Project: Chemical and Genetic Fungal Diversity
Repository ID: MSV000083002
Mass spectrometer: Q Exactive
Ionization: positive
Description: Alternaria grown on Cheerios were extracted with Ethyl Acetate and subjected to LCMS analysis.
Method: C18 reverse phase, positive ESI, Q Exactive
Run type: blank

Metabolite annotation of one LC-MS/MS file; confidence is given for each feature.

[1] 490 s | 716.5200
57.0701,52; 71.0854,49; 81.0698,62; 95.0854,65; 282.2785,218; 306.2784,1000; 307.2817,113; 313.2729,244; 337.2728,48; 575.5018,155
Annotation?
[M+H]+ of PE 34:2, C39H74NO8P.
Peak formulas, by exact mass: m/z 57.0701 C4H9+; m/z 71.0854 C5H11+; m/z 81.0698 C6H9+; m/z 95.0854 C7H11+; m/z 282.2785 C18H36NO+; m/z 306.2784 C20H36NO+; m/z 313.2729 C19H37O3+; m/z 337.2728 C21H37O3+; m/z 575.5018 C37H67O4+

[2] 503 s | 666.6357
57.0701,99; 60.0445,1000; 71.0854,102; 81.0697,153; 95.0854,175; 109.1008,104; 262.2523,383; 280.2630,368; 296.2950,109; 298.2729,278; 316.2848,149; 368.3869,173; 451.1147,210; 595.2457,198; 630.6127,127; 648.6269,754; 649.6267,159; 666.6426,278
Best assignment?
Likely formula C42H83NO4 ([M+H]+, ion C42H84NO4+).
Peak formulas, by exact mass: m/z 57.0701 C4H9+; m/z 60.0445 C2H6NO+; m/z 71.0854 C5H11+; m/z 81.0697 C6H9+; m/z 95.0854 C7H11+; m/z 109.1008 C8H13+; m/z 262.2523 C18H32N+; m/z 280.2630 C18H34NO+; m/z 296.2950 C19H38NO+; m/z 298.2729 C18H36NO2+; m/z 316.2848 C18H38NO3+; m/z 368.3869 C24H50NO+; m/z 648.6269 C42H82NO3+ (loss of H2O); m/z 666.6426 C42H84NO4+ precursor

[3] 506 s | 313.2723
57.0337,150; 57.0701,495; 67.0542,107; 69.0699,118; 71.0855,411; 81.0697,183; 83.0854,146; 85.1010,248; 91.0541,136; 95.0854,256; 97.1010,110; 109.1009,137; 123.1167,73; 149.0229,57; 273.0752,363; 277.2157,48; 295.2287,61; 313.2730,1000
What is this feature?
Ion formula C19H37O3+; adduct and structure open.
Peak formulas, by exact mass: m/z 57.0337 C3H5O+; m/z 57.0701 C4H9+; m/z 67.0542 C5H7+; m/z 69.0699 C5H9+; m/z 71.0855 C5H11+; m/z 81.0697 C6H9+; m/z 83.0854 C6H11+; m/z 85.1010 C6H13+; m/z 91.0541 C7H7+; m/z 95.0854 C7H11+; m/z 97.1010 C7H13+; m/z 109.1009 C8H13+; m/z 123.1167 C9H15+; m/z 313.2730 C19H37O3+ precursor

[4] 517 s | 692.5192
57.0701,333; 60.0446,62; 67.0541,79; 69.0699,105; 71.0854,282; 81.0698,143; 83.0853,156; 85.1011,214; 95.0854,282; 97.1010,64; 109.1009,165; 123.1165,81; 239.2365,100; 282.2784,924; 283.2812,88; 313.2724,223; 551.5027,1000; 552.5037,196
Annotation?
Lipid: PE 32:0 (C37H74NO8P, [M+H]+).
Peak formulas, by exact mass: m/z 57.0701 C4H9+; m/z 60.0446 C2H6NO+; m/z 67.0541 C5H7+; m/z 69.0699 C5H9+; m/z 71.0854 C5H11+; m/z 81.0698 C6H9+; m/z 83.0853 C6H11+; m/z 85.1011 C6H13+; m/z 95.0854 C7H11+; m/z 97.1010 C7H13+; m/z 109.1009 C8H13+; m/z 123.1165 C9H15+; m/z 239.2365 C16H31O+; m/z 282.2784 C18H36NO+; m/z 313.2724 C19H37O3+; m/z 551.5027 C35H67O4+

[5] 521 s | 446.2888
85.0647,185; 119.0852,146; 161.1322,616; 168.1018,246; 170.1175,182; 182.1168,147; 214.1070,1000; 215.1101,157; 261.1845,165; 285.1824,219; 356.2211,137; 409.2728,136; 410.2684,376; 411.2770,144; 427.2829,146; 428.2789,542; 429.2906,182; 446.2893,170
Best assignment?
Ion formula C26H40NO5+; adduct and structure open.
Peak formulas, by exact mass: m/z 85.0647 C5H9O+; m/z 119.0852 C9H11+; m/z 161.1322 C12H17+; m/z 168.1018 C9H14NO2+; m/z 170.1175 C9H16NO2+; m/z 182.1168 C10H16NO2+; m/z 214.1070 C10H16NO4+; m/z 261.1845 C17H25O2+; m/z 356.2211 C22H30NO3+ (loss of C4H10O2); m/z 410.2684 C26H36NO3+ (loss of 2 H2O); m/z 411.2770 C26H37NO3+•; m/z 428.2789 C26H38NO4+ (loss of H2O); m/z 446.2893 C26H40NO5+ precursor

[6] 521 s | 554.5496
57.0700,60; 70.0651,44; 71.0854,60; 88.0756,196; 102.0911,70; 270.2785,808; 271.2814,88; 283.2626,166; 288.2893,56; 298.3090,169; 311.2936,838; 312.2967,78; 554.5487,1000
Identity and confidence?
Ion formula C35H72NO3+; adduct and structure open.
Peak formulas, by exact mass: m/z 57.0700 C4H9+; m/z 71.0854 C5H11+; m/z 270.2785 C17H36NO+; m/z 283.2626 C18H35O2+; m/z 288.2893 C17H38NO2+; m/z 298.3090 C19H40NO+; m/z 311.2936 C20H39O2+; m/z 554.5487 C35H72NO3+ precursor

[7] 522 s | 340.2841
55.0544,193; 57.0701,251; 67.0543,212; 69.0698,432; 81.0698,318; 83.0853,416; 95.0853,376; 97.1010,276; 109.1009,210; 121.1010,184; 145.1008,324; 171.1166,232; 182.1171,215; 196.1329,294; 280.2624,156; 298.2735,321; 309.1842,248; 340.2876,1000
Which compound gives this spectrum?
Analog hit: 3-hydroxystearic acid | CCCCCCCCCCCCCCCC(O)CC(=O)O | [M+H-H2O]+ | delta +57.0215 | +C2H3NO. Ion formula C20H38NO3+. The formula is firmer than the structure.
Peak formulas, by exact mass: m/z 55.0544 C4H7+; m/z 57.0701 C4H9+; m/z 67.0543 C5H7+; m/z 69.0698 C5H9+; m/z 81.0698 C6H9+; m/z 83.0853 C6H11+; m/z 95.0853 C7H11+; m/z 97.1010 C7H13+; m/z 109.1009 C8H13+; m/z 121.1010 C9H13+; m/z 171.1166 C13H15+; m/z 182.1171 C10H16NO2+; m/z 196.1329 C11H18NO2+; m/z 340.2876 C20H38NO3+ precursor

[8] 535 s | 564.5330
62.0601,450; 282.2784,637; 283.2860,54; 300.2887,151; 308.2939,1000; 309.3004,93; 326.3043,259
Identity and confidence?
Likely formula C36H69NO3 ([M+H]+, ion C36H70NO3+).
Chance of each structure for C36H69NO3 [M+H]+: N-hexadecanoyl-N-(2-hydroxyethyl)octadec-9-enamide, CCCCCCCCC=CCCCCCCCC(=O)N(CCO)C(=O)CCCCCCCCCCCCCCC: 0.19; CCCCCCCCC=CCCCCCCCC(=O)NCCOC(=O)CCCCCCCCCCCCCCC (in silico): 0.10; CCCCCCCCC=CCCCCCCCC(=O)OCCNC(=O)CCCCCCCCCCCCCCC (in silico): 0.07; other: 0.64
Peak formulas, by exact mass: m/z 62.0601 C2H8NO+; m/z 282.2784 C18H36NO+; m/z 300.2887 C18H38NO2+; m/z 308.2939 C20H38NO+; m/z 326.3043 C20H40NO2+

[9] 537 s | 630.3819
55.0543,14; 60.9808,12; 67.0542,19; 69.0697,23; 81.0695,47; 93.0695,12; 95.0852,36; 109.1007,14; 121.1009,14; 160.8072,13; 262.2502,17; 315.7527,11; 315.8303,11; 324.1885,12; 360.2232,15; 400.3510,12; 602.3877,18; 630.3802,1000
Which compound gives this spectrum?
Likely formula C31H53N5O7 ([M+Na]+, ion C31H53N5NaO7+). Class: Peptidomimetics. This ion alone may not settle the call.
Peak formulas, by exact mass: m/z 55.0543 C4H7+; m/z 67.0542 C5H7+; m/z 69.0697 C5H9+; m/z 81.0695 C6H9+; m/z 93.0695 C7H9+; m/z 95.0852 C7H11+; m/z 109.1007 C8H13+; m/z 121.1009 C9H13+; m/z 262.2502 C16H33NNa+; m/z 324.1885 C14H27N3NaO4+; m/z 360.2232 C15H30N5O5+; m/z 602.3877 C30H53N5NaO6+ (loss of CO); m/z 630.3802 C31H53N5NaO7+ precursor

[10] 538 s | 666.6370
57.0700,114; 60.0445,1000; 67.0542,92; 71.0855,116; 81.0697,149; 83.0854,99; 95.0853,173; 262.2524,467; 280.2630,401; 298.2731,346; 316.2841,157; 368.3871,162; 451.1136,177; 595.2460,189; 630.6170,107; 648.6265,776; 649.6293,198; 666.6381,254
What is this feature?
Likely formula C42H83NO4 ([M+H]+, ion C42H84NO4+).
Peak formulas, by exact mass: m/z 57.0700 C4H9+; m/z 60.0445 C2H6NO+; m/z 67.0542 C5H7+; m/z 71.0855 C5H11+; m/z 81.0697 C6H9+; m/z 83.0854 C6H11+; m/z 95.0853 C7H11+; m/z 262.2524 C18H32N+; m/z 280.2630 C18H34NO+; m/z 298.2731 C18H36NO2+; m/z 316.2841 C18H38NO3+; m/z 368.3871 C24H50NO+; m/z 630.6170 C42H80NO2+ (loss of 2 H2O); m/z 648.6265 C42H82NO3+ (loss of H2O); m/z 666.6381 C42H84NO4+ precursor

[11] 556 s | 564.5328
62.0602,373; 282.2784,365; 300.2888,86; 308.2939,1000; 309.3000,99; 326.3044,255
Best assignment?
Likely formula C36H69NO3 ([M+H]+, ion C36H70NO3+). Class: Fatty Acyls.
Chance of each structure for C36H69NO3 [M+H]+: N-hexadecanoyl-N-(2-hydroxyethyl)octadec-9-enamide, CCCCCCCCC=CCCCCCCCC(=O)N(CCO)C(=O)CCCCCCCCCCCCCCC: 0.19; CCCCCCCCC=CCCCCCCCC(=O)NCCOC(=O)CCCCCCCCCCCCCCC (in silico): 0.10; CCCCCCCCC=CCCCCCCCC(=O)OCCNC(=O)CCCCCCCCCCCCCCC (in silico): 0.07; other: 0.64
Peak formulas, by exact mass: m/z 62.0602 C2H8NO+; m/z 282.2784 C18H36NO+; m/z 300.2888 C18H38NO2+; m/z 308.2939 C20H38NO+; m/z 326.3044 C20H40NO2+

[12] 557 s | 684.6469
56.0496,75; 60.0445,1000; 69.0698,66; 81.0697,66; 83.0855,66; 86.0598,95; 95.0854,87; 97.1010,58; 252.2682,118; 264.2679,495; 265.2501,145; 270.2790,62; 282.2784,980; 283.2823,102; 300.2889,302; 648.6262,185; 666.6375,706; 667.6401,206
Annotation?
Likely formula C42H85NO5 ([M+H]+, ion C42H86NO5+). Class: Sphingolipids.
Peak formulas, by exact mass: m/z 56.0496 C3H6N+; m/z 60.0445 C2H6NO+; m/z 69.0698 C5H9+; m/z 81.0697 C6H9+; m/z 83.0855 C6H11+; m/z 86.0598 C4H8NO+; m/z 95.0854 C7H11+; m/z 97.1010 C7H13+; m/z 252.2682 C17H34N+; m/z 264.2679 C18H34N+; m/z 270.2790 C17H36NO+; m/z 282.2784 C18H36NO+; m/z 300.2889 C18H38NO2+; m/z 648.6262 C42H82NO3+ (loss of 2 H2O); m/z 666.6375 C42H84NO4+ (loss of H2O)

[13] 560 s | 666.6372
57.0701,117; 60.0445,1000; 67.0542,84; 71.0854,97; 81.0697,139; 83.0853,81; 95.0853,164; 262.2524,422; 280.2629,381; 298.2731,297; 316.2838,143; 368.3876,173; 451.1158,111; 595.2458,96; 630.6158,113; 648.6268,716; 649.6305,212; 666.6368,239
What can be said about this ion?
Ion formula C42H84NO4+; adduct and structure open. Class: Sphingolipids.
Peak formulas, by exact mass: m/z 57.0701 C4H9+; m/z 60.0445 C2H6NO+; m/z 67.0542 C5H7+; m/z 71.0854 C5H11+; m/z 81.0697 C6H9+; m/z 83.0853 C6H11+; m/z 95.0853 C7H11+; m/z 262.2524 C18H32N+; m/z 280.2629 C18H34NO+; m/z 298.2731 C18H36NO2+; m/z 316.2838 C18H38NO3+; m/z 368.3876 C24H50NO+; m/z 630.6158 C42H80NO2+ (loss of 2 H2O); m/z 648.6268 C42H82NO3+ (loss of H2O); m/z 666.6368 C42H84NO4+ precursor

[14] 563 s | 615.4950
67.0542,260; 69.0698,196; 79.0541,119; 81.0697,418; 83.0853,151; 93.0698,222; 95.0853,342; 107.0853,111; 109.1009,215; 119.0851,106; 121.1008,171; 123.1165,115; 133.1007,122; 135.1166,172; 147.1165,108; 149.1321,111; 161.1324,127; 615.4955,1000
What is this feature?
Ion formula C39H67O5+; adduct and structure open. Class: Glycerolipids.
Peak formulas, by exact mass: m/z 67.0542 C5H7+; m/z 69.0698 C5H9+; m/z 79.0541 C6H7+; m/z 81.0697 C6H9+; m/z 83.0853 C6H11+; m/z 93.0698 C7H9+; m/z 95.0853 C7H11+; m/z 107.0853 C8H11+; m/z 109.1009 C8H13+; m/z 119.0851 C9H11+; m/z 121.1008 C9H13+; m/z 123.1165 C9H15+; m/z 133.1007 C10H13+; m/z 135.1166 C10H15+; m/z 147.1165 C11H15+; m/z 149.1321 C11H17+; m/z 161.1324 C12H17+; m/z 615.4955 C39H67O5+ precursor

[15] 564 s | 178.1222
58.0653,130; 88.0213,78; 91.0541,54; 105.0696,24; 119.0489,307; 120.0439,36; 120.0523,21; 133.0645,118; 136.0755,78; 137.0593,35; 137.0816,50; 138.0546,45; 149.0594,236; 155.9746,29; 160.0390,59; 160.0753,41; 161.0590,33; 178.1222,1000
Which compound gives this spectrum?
Ion formula C11H16NO+; adduct and structure open.
Chance of each structure for C11H16NO [M]+: (2-formylphenyl)methyl-trimethylazanium, C[N+](C)(C)Cc1ccccc1C=O: 0.25; trimethyl(phenacyl)azanium, C[N+](C)(C)CC(=O)c1ccccc1: 0.04; (3-formylphenyl)methyl-trimethylazanium, C[N+](C)(C)Cc1cccc(C=O)c1: 0.03; other: 0.68
Peak formulas, by exact mass: m/z 58.0653 C3H8N+; m/z 91.0541 C7H7+ (loss of C4H9NO); m/z 105.0696 C8H9+ (loss of C3H7NO); m/z 119.0489 C8H7O+ (loss of C3H9N); m/z 120.0439 C7H6NO+ (loss of C4H10); m/z 133.0645 C9H9O+ (loss of C2H7N); m/z 136.0755 C8H10NO+ (loss of C3H6); m/z 178.1222 C11H16NO+ precursor

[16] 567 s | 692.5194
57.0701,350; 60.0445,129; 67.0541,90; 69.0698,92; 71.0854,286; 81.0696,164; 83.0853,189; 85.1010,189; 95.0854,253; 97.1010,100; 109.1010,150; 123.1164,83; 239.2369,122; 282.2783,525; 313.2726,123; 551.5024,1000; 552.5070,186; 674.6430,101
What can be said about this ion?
PE 32:0, C37H74NO8P, [M+H]+; phosphatidylethanolamine by its class-specific fragments.
Peak formulas, by exact mass: m/z 57.0701 C4H9+; m/z 60.0445 C2H6NO+; m/z 67.0541 C5H7+; m/z 69.0698 C5H9+; m/z 71.0854 C5H11+; m/z 81.0696 C6H9+; m/z 83.0853 C6H11+; m/z 85.1010 C6H13+; m/z 95.0854 C7H11+; m/z 97.1010 C7H13+; m/z 109.1010 C8H13+; m/z 123.1164 C9H15+; m/z 239.2369 C16H31O+; m/z 282.2783 C18H36NO+; m/z 313.2726 C19H37O3+; m/z 551.5024 C35H67O4+

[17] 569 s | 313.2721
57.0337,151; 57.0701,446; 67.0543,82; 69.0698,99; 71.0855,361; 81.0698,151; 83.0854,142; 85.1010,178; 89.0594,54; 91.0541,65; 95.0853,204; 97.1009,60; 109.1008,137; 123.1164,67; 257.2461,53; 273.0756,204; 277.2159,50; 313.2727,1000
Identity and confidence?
Ion formula C19H37O3+; adduct and structure open.
Peak formulas, by exact mass: m/z 57.0337 C3H5O+; m/z 57.0701 C4H9+; m/z 67.0543 C5H7+; m/z 69.0698 C5H9+; m/z 71.0855 C5H11+; m/z 81.0698 C6H9+; m/z 83.0854 C6H11+; m/z 85.1010 C6H13+; m/z 91.0541 C7H7+; m/z 95.0853 C7H11+; m/z 97.1009 C7H13+; m/z 109.1008 C8H13+; m/z 123.1164 C9H15+; m/z 257.2461 C16H33O2+ (loss of C3H4O); m/z 313.2727 C19H37O3+ precursor

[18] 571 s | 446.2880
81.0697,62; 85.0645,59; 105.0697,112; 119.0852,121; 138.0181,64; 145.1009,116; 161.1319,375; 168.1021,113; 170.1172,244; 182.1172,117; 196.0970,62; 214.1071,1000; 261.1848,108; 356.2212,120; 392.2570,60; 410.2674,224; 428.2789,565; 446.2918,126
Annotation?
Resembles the [M+H]+ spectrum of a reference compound (CCC(C)c1c(O)c(C(=O)C2C3C(C)CC(C)CC3C=CC2C2(C)OC2C)c(O)n1C, m/z 430.2952); the precursor differs by +O. That gives C26H39NO5 ([M+H]+). The formula is firmer than the structure.
Peak formulas, by exact mass: m/z 81.0697 C6H9+; m/z 85.0645 C5H9O+; m/z 105.0697 C8H9+; m/z 119.0852 C9H11+; m/z 145.1009 C11H13+; m/z 161.1319 C12H17+; m/z 168.1021 C9H14NO2+; m/z 170.1172 C9H16NO2+; m/z 182.1172 C10H16NO2+; m/z 196.0970 C10H14NO3+; m/z 214.1071 C10H16NO4+; m/z 261.1848 C17H25O2+; m/z 356.2212 C22H30NO3+ (loss of C4H10O2); m/z 410.2674 C26H36NO3+ (loss of 2 H2O); m/z 428.2789 C26H38NO4+ (loss of H2O); m/z 446.2918 C26H40NO5+ precursor

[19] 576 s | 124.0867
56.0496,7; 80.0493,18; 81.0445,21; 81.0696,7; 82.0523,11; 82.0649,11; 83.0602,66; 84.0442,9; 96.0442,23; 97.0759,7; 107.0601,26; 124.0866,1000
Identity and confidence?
Ion formula C6H10N3+; adduct and structure open.
Peak formulas, by exact mass: m/z 56.0496 C3H6N+ (loss of C3H4N2); m/z 80.0493 C5H6N+ (loss of CH4N2); m/z 81.0445 C4H5N2+ (loss of C2H5N); m/z 82.0649 C5H8N+ (loss of CH2N2); m/z 83.0602 C4H7N2+ (loss of C2H3N); m/z 97.0759 C5H9N2+ (loss of HCN); m/z 107.0601 C6H7N2+ (loss of NH3); m/z 124.0866 C6H10N3+ precursor

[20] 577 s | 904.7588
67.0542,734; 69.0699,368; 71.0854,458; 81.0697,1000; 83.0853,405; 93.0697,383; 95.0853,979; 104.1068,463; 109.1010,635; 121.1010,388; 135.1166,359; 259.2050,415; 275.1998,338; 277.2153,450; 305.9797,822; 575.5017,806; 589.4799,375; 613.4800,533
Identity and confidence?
Ion formula C55H102NO8+; adduct and structure open.
Peak formulas, by exact mass: m/z 67.0542 C5H7+; m/z 69.0699 C5H9+; m/z 71.0854 C5H11+; m/z 81.0697 C6H9+; m/z 83.0853 C6H11+; m/z 93.0697 C7H9+; m/z 95.0853 C7H11+; m/z 109.1010 C8H13+; m/z 121.1010 C9H13+; m/z 135.1166 C10H15+; m/z 259.2050 C18H27O+; m/z 275.1998 C18H27O2+; m/z 277.2153 C18H29O2+; m/z 575.5017 C37H67O4+; m/z 589.4799 C37H65O5+

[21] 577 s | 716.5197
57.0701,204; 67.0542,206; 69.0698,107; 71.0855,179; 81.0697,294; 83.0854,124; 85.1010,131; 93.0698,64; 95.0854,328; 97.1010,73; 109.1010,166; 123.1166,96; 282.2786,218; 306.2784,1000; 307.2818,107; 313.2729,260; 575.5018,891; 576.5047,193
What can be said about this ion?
[M+H]+ of PE 34:2, C39H74NO8P (rule-based lipid annotation).
Peak formulas, by exact mass: m/z 57.0701 C4H9+; m/z 67.0542 C5H7+; m/z 69.0698 C5H9+; m/z 71.0855 C5H11+; m/z 81.0697 C6H9+; m/z 83.0854 C6H11+; m/z 85.1010 C6H13+; m/z 93.0698 C7H9+; m/z 95.0854 C7H11+; m/z 97.1010 C7H13+; m/z 109.1010 C8H13+; m/z 123.1166 C9H15+; m/z 282.2786 C18H36NO+; m/z 306.2784 C20H36NO+; m/z 313.2729 C19H37O3+; m/z 575.5018 C37H67O4+

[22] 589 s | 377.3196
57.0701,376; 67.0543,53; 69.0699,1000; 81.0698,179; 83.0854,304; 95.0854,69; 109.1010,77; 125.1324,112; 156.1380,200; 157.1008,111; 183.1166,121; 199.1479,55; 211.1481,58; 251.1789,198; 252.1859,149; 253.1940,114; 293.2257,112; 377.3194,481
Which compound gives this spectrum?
Ion formula C28H41+; adduct and structure open. Class: Steroids and steroid derivatives.
Peak formulas, by exact mass: m/z 57.0701 C4H9+; m/z 67.0543 C5H7+; m/z 69.0699 C5H9+; m/z 81.0698 C6H9+; m/z 83.0854 C6H11+; m/z 95.0854 C7H11+; m/z 109.1010 C8H13+; m/z 125.1324 C9H17+; m/z 157.1008 C12H13+; m/z 183.1166 C14H15+; m/z 199.1479 C15H19+; m/z 211.1481 C16H19+; m/z 251.1789 C19H23+; m/z 252.1859 C19H24+•; m/z 253.1940 C19H25+; m/z 293.2257 C22H29+ (loss of C6H12); m/z 377.3194 C28H41+ precursor

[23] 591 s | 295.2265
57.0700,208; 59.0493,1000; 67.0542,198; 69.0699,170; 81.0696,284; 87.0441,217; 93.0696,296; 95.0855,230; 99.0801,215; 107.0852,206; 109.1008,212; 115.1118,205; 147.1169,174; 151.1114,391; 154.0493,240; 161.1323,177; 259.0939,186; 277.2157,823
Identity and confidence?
Ion formula C18H31O3+; adduct and structure open.
Peak formulas, by exact mass: m/z 57.0700 C4H9+; m/z 59.0493 C3H7O+; m/z 67.0542 C5H7+; m/z 69.0699 C5H9+; m/z 81.0696 C6H9+; m/z 87.0441 C4H7O2+; m/z 93.0696 C7H9+; m/z 95.0855 C7H11+; m/z 99.0801 C6H11O+; m/z 107.0852 C8H11+; m/z 109.1008 C8H13+; m/z 115.1118 C7H15O+; m/z 147.1169 C11H15+; m/z 151.1114 C10H15O+; m/z 161.1323 C12H17+; m/z 277.2157 C18H29O2+ (loss of H2O)

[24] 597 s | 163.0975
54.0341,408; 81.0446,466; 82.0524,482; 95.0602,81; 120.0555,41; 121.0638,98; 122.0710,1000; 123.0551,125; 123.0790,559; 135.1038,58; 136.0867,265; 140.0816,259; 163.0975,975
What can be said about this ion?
Ion formula C8H11N4+; adduct and structure open.
Peak formulas, by exact mass: m/z 54.0341 C3H4N+; m/z 81.0446 C4H5N2+ (loss of C4H6N2); m/z 95.0602 C5H7N2+ (loss of C3H4N2); m/z 120.0555 C6H6N3+ (loss of C2H5N); m/z 122.0710 C6H8N3+ (loss of C2H3N); m/z 123.0790 C6H9N3+•; m/z 136.0867 C7H10N3+ (loss of HCN); m/z 163.0975 C8H11N4+ precursor

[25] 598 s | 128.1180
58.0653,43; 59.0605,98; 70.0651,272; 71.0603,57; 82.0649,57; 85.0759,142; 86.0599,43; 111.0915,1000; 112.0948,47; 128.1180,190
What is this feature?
Ion formula C6H14N3+; adduct and structure open.
Chance of each structure for C6H13N3 [M+H]+: 2-(2-methyl-4,5-dihydroimidazol-1-yl)ethanamine, CC1=NCCN1CCN: 0.10; other: 0.90
Peak formulas, by exact mass: m/z 58.0653 C3H8N+ (loss of C3H6N2); m/z 59.0605 C2H7N2+ (loss of C4H7N); m/z 70.0651 C4H8N+ (loss of C2H6N2); m/z 71.0603 C3H7N2+ (loss of C3H7N); m/z 82.0649 C5H8N+ (loss of CH6N2); m/z 85.0759 C4H9N2+ (loss of C2H5N); m/z 111.0915 C6H11N2+ (loss of NH3); m/z 128.1180 C6H14N3+ precursor

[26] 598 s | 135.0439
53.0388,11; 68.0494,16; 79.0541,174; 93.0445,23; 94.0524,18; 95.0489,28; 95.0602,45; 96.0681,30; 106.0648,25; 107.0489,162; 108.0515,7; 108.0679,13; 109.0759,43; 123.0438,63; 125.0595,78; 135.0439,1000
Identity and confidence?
Ion formula C8H7O2+; adduct and structure open.
Peak formulas, by exact mass: m/z 53.0388 C4H5+ (loss of C4H2O2); m/z 79.0541 C6H7+ (loss of C2O2); m/z 107.0489 C7H7O+ (loss of CO); m/z 135.0439 C8H7O2+ precursor

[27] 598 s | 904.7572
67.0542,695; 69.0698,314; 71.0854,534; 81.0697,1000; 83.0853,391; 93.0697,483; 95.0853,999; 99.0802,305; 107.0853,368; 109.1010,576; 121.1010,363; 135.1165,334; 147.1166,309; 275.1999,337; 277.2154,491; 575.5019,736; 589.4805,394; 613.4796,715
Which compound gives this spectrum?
Ion formula probably C55H102NO8+.
Peak formulas, by exact mass: m/z 67.0542 C5H7+; m/z 69.0698 C5H9+; m/z 71.0854 C5H11+; m/z 81.0697 C6H9+; m/z 83.0853 C6H11+; m/z 93.0697 C7H9+; m/z 95.0853 C7H11+; m/z 99.0802 C6H11O+; m/z 107.0853 C8H11+; m/z 109.1010 C8H13+; m/z 121.1010 C9H13+; m/z 135.1165 C10H15+; m/z 147.1166 C11H15+; m/z 275.1999 C18H27O2+; m/z 277.2154 C18H29O2+; m/z 575.5019 C37H67O4+; m/z 589.4805 C37H65O5+

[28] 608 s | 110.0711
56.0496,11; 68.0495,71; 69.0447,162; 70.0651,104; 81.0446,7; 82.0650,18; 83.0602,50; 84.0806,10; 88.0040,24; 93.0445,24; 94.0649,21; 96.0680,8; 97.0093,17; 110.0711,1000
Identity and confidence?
Ion formula C5H8N3+; adduct and structure open.
Peak formulas, by exact mass: m/z 56.0496 C3H6N+ (loss of C2H2N2); m/z 68.0495 C4H6N+ (loss of CH2N2); m/z 69.0447 C3H5N2+ (loss of C2H3N); m/z 70.0651 C4H8N+ (loss of CN2); m/z 81.0446 C4H5N2+ (loss of CH3N); m/z 83.0602 C4H7N2+ (loss of HCN); m/z 93.0445 C5H5N2+ (loss of NH3); m/z 110.0711 C5H8N3+ precursor

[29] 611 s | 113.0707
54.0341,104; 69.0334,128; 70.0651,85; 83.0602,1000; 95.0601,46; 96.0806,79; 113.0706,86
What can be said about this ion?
Likely formula C5H8N2O ([M+H]+, ion C5H9N2O+).
Chance of each structure for C5H8N2O [M+H]+: 2H-pyrimidin-1-ylmethanol, OCN1C=CC=NC1: 0.28; other: 0.72
Peak formulas, by exact mass: m/z 54.0341 C3H4N+ (loss of C2H5NO); m/z 69.0334 C4H5O+ (loss of CH4N2); m/z 70.0651 C4H8N+ (loss of HNCO); m/z 83.0602 C4H7N2+ (loss of CH2O); m/z 95.0601 C5H7N2+ (loss of H2O); m/z 113.0706 C5H9N2O+ precursor
